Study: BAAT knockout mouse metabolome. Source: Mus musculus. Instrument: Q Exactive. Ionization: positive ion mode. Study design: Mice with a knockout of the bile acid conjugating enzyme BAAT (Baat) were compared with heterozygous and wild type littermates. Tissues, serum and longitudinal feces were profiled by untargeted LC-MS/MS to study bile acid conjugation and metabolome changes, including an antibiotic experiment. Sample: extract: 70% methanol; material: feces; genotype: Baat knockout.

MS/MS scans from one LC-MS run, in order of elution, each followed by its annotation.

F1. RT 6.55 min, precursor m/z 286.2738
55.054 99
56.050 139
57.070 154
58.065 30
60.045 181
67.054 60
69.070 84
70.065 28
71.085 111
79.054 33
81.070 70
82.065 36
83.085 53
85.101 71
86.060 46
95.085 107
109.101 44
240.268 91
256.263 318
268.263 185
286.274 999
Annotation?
Composition C17H36NO2+; not identified further. Likely class: Organooxygen compounds. Confidence 1.00.
Fragment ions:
  286.274 C17H36NO2+ (precursor)
  268.263 C17H34NO+ loss of H2O
  256.263 C16H34NO+ loss of CH2O
  240.268 C16H34N+ loss of CH2O2
  109.101 C8H13+
  95.085 C7H11+
  86.060 C4H8NO+
  85.101 C6H13+
  83.085 C6H11+
  82.065 C5H8N+
  81.070 C6H9+
  79.054 C6H7+
  71.085 C5H11+
  70.065 C4H8N+
  69.070 C5H9+
  67.054 C5H7+
  60.045 C2H6NO+
  58.065 C3H8N+
  57.070 C4H9+
  56.050 C3H6N+
  55.054 C4H7+

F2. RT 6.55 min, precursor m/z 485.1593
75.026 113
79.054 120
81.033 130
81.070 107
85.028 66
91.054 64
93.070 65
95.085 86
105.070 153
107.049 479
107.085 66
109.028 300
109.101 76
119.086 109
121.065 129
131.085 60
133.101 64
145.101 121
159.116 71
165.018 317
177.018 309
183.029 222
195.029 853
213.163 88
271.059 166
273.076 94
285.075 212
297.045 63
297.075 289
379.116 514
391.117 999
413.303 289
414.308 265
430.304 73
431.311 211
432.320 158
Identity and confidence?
Likely formula C29H24O7 ([M+H]+, ion C29H25O7+). Likely class: Diarylheptanoids. Confidence 0.99.
Fragment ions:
  391.117 C23H19O6+ loss of C6H6O
  379.116 C22H19O6+
  297.075 C17H13O5+
  285.075 C16H13O5+
  273.076 C15H13O5+
  271.059 C15H11O5+
  195.029 C9H7O5+
  183.029 C8H7O5+
  177.018 C9H5O4+
  165.018 C8H5O4+
  159.116 C12H15+
  145.101 C11H13+
  133.101 C10H13+
  131.085 C10H11+
  121.065 C8H9O+
  119.086 C9H11+
  109.101 C8H13+
  109.028 C6H5O2+
  107.085 C8H11+
  107.049 C7H7O+
  105.070 C8H9+
  95.085 C7H11+
  93.070 C7H9+
  91.054 C7H7+
  85.028 C4H5O2+
  81.070 C6H9+
  81.033 C5H5O+
  79.054 C6H7+

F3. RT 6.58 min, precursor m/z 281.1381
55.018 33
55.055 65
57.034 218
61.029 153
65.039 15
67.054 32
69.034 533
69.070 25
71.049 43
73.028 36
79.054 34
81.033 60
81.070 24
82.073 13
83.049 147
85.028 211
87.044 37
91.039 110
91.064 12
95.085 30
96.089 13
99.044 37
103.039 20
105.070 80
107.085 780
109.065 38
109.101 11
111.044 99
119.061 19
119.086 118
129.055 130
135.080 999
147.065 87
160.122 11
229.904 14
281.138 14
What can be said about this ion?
Composition C15H21O5+; not identified further. Confidence 1.00.
Ranked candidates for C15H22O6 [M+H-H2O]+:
  Cc1ccc(C2OC(CO)C(O)C(C(O)CO)O2)cc1C (0.27)
  Cc1ccc(C2OCC(O)C(C(O)C(O)CO)O2)cc1C (0.09)
  Cc1ccc(C2OCC(O)C(C(O)C(O)CO)O2)c(C)c1 (0.07)
  other (0.57)
Fragment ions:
  281.138 C15H21O5+ (precursor)
  147.065 C6H11O4+
  135.080 C9H11O+
  129.055 C6H9O3+
  119.086 C9H11+
  111.044 C6H7O2+
  107.085 C8H11+
  105.070 C8H9+
  91.039 C3H7O3+
  85.028 C4H5O2+
  83.049 C5H7O+
  81.033 C5H5O+
  71.049 C4H7O+
  69.034 C4H5O+
  61.029 C2H5O2+
  57.034 C3H5O+
  55.055 C4H7+
